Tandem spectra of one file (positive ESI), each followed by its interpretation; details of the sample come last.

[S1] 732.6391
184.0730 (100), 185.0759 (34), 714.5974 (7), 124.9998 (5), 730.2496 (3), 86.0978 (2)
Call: No annotation. Elutes at 6.6 min.

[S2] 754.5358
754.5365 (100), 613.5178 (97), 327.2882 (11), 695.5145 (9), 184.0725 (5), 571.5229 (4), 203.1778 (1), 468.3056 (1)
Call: phosphatidylethanolamine; PE 37:4; C42H76NO8P; [M+H]+. Elutes at 6.7 min.
Peak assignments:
m/z 754.5365 C42H77NO8P+ precursor
m/z 613.5178 C40H69O4+
m/z 327.2882 C20H39O3+

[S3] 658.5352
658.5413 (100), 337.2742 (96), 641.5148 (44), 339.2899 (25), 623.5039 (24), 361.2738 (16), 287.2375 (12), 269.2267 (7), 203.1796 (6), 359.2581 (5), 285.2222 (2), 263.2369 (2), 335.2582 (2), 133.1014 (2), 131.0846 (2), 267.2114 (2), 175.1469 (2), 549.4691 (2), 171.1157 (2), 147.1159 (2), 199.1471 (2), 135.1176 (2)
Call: Level 3: C41H68O5 | [M+NH4]+ | DG 18:2_20:4 or isomer. Elutes at 7.2 min.
Peak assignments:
m/z 658.5413 C41H72NO5+ precursor
m/z 641.5148 C41H69O5+ loss of NH3
m/z 623.5039 C41H67O4+ loss of H2O + NH3
m/z 361.2738 C23H37O3+
m/z 339.2899 C21H39O3+
m/z 337.2742 C21H37O3+
m/z 335.2582 C21H35O3+
m/z 287.2375 C20H31O+
m/z 269.2267 C20H29+
m/z 263.2369 C18H31O+
m/z 203.1796 C15H23+
m/z 199.1471 C15H19+
m/z 175.1469 C13H19+
m/z 171.1157 C13H15+
m/z 147.1159 C11H15+
m/z 135.1176 C10H15+
m/z 133.1014 C10H13+
m/z 131.0846 C10H11+

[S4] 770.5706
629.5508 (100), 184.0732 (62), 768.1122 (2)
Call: Composition C43H81NO8P+; not identified further. Likely class: Glycerophospholipids. Confidence 0.93. Elutes at 7.2 min.
Peak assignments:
m/z 629.5508 C41H73O4+
m/z 184.0732 C5H15NO4P+

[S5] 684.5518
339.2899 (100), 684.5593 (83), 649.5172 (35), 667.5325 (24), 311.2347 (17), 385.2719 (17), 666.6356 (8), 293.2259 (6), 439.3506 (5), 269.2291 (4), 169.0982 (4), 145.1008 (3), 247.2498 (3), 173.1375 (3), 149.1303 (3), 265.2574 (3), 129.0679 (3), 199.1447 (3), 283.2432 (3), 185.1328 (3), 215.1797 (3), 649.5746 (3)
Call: Lipid: DG 18:1_22:6 (C43H70O5, [M+NH4]+). Elutes at 7.5 min.
Peak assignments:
m/z 684.5593 C43H74NO5+ precursor
m/z 667.5325 C43H71O5+ loss of NH3
m/z 649.5172 C43H69O4+ loss of H2O + NH3
m/z 385.2719 C25H37O3+
m/z 339.2899 C21H39O3+
m/z 311.2347 C22H31O+
m/z 293.2259 C22H29+

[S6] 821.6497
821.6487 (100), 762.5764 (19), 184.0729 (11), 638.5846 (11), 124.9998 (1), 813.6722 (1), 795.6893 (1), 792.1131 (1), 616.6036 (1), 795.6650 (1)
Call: Likely formula C46H91N2O6P ([M+Na]+, ion C46H91N2NaO6P+). Confidence 0.94. Elutes at 7.8 min.
Peak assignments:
m/z 821.6487 C46H91N2NaO6P+ precursor
m/z 762.5764 C43H82NNaO6P+ loss of C3H9N

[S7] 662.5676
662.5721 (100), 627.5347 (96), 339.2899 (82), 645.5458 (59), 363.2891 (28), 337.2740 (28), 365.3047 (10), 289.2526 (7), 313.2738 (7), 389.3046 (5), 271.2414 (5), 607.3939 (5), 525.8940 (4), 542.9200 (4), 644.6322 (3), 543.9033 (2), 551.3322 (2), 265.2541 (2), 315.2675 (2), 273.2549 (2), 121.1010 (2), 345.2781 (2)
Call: Lipid: DG 38:4 (C41H72O5, [M+NH4]+). Elutes at 7.9 min.
Peak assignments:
m/z 662.5721 C41H76NO5+ precursor
m/z 645.5458 C41H73O5+ loss of NH3
m/z 627.5347 C41H71O4+ loss of H2O + NH3
m/z 389.3046 C25H41O3+
m/z 365.3047 C23H41O3+
m/z 363.2891 C23H39O3+
m/z 339.2899 C21H39O3+
m/z 337.2740 C21H37O3+
m/z 313.2738 C19H37O3+
m/z 289.2526 C20H33O+
m/z 271.2414 C20H31+

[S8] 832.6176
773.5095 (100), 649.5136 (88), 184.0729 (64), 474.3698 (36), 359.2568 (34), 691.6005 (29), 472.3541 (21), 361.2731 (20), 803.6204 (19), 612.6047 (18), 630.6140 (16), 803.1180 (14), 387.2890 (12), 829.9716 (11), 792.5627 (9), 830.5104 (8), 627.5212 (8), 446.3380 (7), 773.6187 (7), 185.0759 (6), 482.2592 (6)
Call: Formula only (level 4): ion C49H87NO7P+; adduct uncertain. Elutes at 8.1 min.
Peak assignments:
m/z 803.6204 C48H86NO6P+•
m/z 773.6187 C48H86O5P+ loss of CHNO2
m/z 649.5136 C36H74O7P+
m/z 474.3698 C26H53NO4P+
m/z 472.3541 C26H51NO4P+
m/z 446.3380 C24H49NO4P+
m/z 387.2890 C25H39O3+
m/z 361.2731 C23H37O3+
m/z 359.2568 C23H35O3+
m/z 184.0729 C5H15NO4P+

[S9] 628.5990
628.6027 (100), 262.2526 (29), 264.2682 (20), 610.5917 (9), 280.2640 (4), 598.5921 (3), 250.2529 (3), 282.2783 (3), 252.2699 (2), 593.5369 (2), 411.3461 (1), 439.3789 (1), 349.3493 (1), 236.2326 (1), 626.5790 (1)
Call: ceramide; Cer 42:3;O2; C42H79NO3; [M+H-H2O]+. Elutes at 8.2 min.
Peak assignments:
m/z 628.6027 C42H78NO2+ precursor
m/z 610.5917 C42H76NO+ loss of H2O
m/z 598.5921 C41H76NO+ loss of CH2O
m/z 282.2783 C18H36NO+
m/z 280.2640 C18H34NO+
m/z 264.2682 C18H34N+
m/z 262.2526 C18H32N+
m/z 252.2699 C17H34N+
m/z 250.2529 C17H32N+

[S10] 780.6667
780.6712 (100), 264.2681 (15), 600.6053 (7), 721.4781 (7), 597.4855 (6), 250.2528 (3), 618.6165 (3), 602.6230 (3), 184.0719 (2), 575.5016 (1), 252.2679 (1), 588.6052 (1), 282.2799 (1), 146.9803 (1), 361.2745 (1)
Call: Likely formula C47H91NO8 ([M+H-H2O]+, ion C47H90NO7+). Confidence 0.97. Elutes at 8.2 min.
Peak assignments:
m/z 780.6712 C47H90NO7+ precursor
m/z 618.6165 C41H80NO2+
m/z 602.6230 C41H80NO+
m/z 600.6053 C41H78NO+
m/z 588.6052 C40H78NO+
m/z 575.5016 C37H67O4+
m/z 361.2745 C23H37O3+
m/z 282.2799 C18H36NO+
m/z 264.2681 C18H34N+
m/z 252.2679 C17H34N+
m/z 250.2528 C17H32N+
m/z 184.0719 C9H12O4+•

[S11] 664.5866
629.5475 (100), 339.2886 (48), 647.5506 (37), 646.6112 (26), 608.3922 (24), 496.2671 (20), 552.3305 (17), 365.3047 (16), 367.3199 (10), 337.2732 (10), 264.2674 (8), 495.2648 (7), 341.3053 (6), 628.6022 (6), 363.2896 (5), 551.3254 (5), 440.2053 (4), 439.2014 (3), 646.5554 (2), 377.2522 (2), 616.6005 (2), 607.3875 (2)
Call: Composition C41H78NO5+; not identified further. Confidence 0.99. Elutes at 8.2 min.
Peak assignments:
m/z 629.5475 C41H73O4+ loss of H2O + NH3
m/z 367.3199 C23H43O3+
m/z 365.3047 C23H41O3+
m/z 363.2896 C23H39O3+
m/z 341.3053 C21H41O3+
m/z 339.2886 C21H39O3+
m/z 337.2732 C21H37O3+
m/z 264.2674 C18H34N+

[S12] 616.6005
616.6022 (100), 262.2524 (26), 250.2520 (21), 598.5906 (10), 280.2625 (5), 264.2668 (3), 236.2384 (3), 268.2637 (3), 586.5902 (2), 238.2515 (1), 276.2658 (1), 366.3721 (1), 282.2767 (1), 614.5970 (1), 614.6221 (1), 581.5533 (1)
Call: Composition C41H78NO2+; not identified further. Confidence 1.00. Elutes at 8.3 min.
Peak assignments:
m/z 616.6022 C41H78NO2+ precursor
m/z 598.5906 C41H76NO+ loss of H2O
m/z 586.5902 C40H76NO+ loss of CH2O
m/z 280.2625 C18H34NO+
m/z 268.2637 C17H34NO+
m/z 264.2668 C18H34N+
m/z 262.2524 C18H32N+
m/z 250.2520 C17H32N+
m/z 238.2515 C16H32N+
m/z 236.2384 C16H30N+

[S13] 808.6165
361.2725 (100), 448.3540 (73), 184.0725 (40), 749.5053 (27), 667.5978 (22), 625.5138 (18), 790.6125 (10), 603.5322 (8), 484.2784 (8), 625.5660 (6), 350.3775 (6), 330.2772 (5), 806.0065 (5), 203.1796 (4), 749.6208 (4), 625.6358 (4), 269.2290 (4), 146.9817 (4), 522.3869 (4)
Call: Composition C47H87NO7P+; not identified further. Confidence 0.97. Elutes at 8.4 min.
Peak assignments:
m/z 790.6125 C47H85NO6P+ loss of H2O
m/z 749.6208 C46H86O5P+ loss of CHNO2
m/z 667.5978 C45H79O3+
m/z 625.5138 C34H74O7P+
m/z 603.5322 C39H71O4+
m/z 484.2784 C25H43NO6P+
m/z 448.3540 C24H51NO4P+
m/z 361.2725 C23H37O3+
m/z 350.3775 C24H48N+
m/z 330.2772 C22H36NO+
m/z 203.1796 C15H23+
m/z 184.0725 C5H15NO4P+

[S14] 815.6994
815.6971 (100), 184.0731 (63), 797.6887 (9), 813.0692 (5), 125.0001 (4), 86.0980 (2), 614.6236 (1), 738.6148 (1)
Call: Fragments are those of a sphingomyelin. Mass fits SM 42:1;O2, C47H95N2O6P, as [M+H]+. Sum composition; the individual chains are not resolved. Elutes at 8.4 min.
Peak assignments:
m/z 815.6971 C47H96N2O6P+ precursor
m/z 797.6887 C47H94N2O5P+ loss of H2O
m/z 184.0731 C5H15NO4P+
m/z 125.0001 C2H6O4P+

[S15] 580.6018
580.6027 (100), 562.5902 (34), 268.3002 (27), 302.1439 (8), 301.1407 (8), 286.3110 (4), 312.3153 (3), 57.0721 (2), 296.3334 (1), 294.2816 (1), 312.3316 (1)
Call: Likely formula C38H77NO2 ([M+H]+, ion C38H78NO2+). Confidence 0.97. Elutes at 8.5 min.
Candidates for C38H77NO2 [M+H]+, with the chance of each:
0.29 N-[(2S,3R)-3-hydroxyoctadecan-2-yl]icosanamide, CCCCCCCCCCCCCCCCCCCC(=O)NC(C)C(O)CCCCCCCCCCCCCCC
0.10 N-(1-hydroxyoctadecan-2-yl)icosanamide, CCCCCCCCCCCCCCCCCCCC(=O)NC(CO)CCCCCCCCCCCCCCCC
0.61 other
Peak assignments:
m/z 580.6027 C38H78NO2+ precursor
m/z 562.5902 C38H76NO+ loss of H2O
m/z 286.3110 C18H40NO+
m/z 268.3002 C18H38N+

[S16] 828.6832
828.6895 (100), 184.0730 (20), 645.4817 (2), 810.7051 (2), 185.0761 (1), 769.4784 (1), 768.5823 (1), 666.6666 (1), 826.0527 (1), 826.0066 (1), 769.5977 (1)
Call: [M+H]+ of PC O-40:2, C48H94NO7P (rule-based lipid annotation). Elutes at 8.5 min.
Peak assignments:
m/z 828.6895 C48H95NO7P+ precursor
m/z 645.4817 C36H70O7P+
m/z 184.0730 C5H15NO4P+

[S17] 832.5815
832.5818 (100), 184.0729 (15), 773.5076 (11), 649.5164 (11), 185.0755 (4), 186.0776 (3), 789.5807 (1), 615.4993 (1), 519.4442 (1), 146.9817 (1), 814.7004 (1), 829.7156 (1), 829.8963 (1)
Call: Likely formula C48H82NO8P ([M+H]+, ion C48H83NO8P+). Confidence 0.93. Elutes at 8.6 min.
Peak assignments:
m/z 832.5818 C48H83NO8P+ precursor
m/z 789.5807 C47H82O7P+ loss of HNCO
m/z 773.5076 C45H74O8P+ loss of C3H9N
m/z 615.4993 C39H67O5+
m/z 184.0729 C5H15NO4P+

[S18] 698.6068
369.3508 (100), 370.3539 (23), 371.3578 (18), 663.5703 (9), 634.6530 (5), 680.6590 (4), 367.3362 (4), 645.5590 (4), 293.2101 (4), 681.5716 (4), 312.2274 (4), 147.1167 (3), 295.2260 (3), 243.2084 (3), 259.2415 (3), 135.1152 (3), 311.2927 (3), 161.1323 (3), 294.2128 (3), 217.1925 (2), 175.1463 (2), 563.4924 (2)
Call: Likely formula C45H76O4 ([M+NH4]+, ion C45H80NO4+). Confidence 0.92. Elutes at 8.8 min.
Peak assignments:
m/z 663.5703 C45H75O3+ loss of H2O + NH3
m/z 645.5590 C45H73O2+ loss of 2 H2O + NH3
m/z 369.3508 C27H45+
m/z 367.3362 C27H43+

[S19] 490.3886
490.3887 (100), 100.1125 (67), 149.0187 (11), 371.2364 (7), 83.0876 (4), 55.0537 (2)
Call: Likely formula C30H51NO4 ([M+H]+, ion C30H52NO4+). Likely class: Steroids and steroid derivatives. Confidence 0.94. Elutes at 8.8 min.
Peak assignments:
m/z 490.3887 C30H52NO4+ precursor
m/z 100.1125 C6H14N+

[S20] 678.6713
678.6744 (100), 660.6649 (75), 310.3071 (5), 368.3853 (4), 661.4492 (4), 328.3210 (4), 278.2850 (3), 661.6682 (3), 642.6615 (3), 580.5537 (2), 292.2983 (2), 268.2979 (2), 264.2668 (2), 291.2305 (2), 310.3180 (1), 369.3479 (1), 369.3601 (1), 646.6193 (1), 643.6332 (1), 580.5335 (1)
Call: Likely formula C44H87NO3 ([M+H]+, ion C44H88NO3+). Confidence 0.92. Elutes at 9.1 min.
Peak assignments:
m/z 678.6744 C44H88NO3+ precursor
m/z 660.6649 C44H86NO2+ loss of H2O
m/z 328.3210 C20H42NO2+
m/z 278.2850 C19H36N+

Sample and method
Organism or sample type: Homo sapiens
Preparation in this study: Serum lipid extraction.
This injection: clinical group: secondary progressive multiple sclerosis; method: LC-QTOF positive mode; material: serum
Study: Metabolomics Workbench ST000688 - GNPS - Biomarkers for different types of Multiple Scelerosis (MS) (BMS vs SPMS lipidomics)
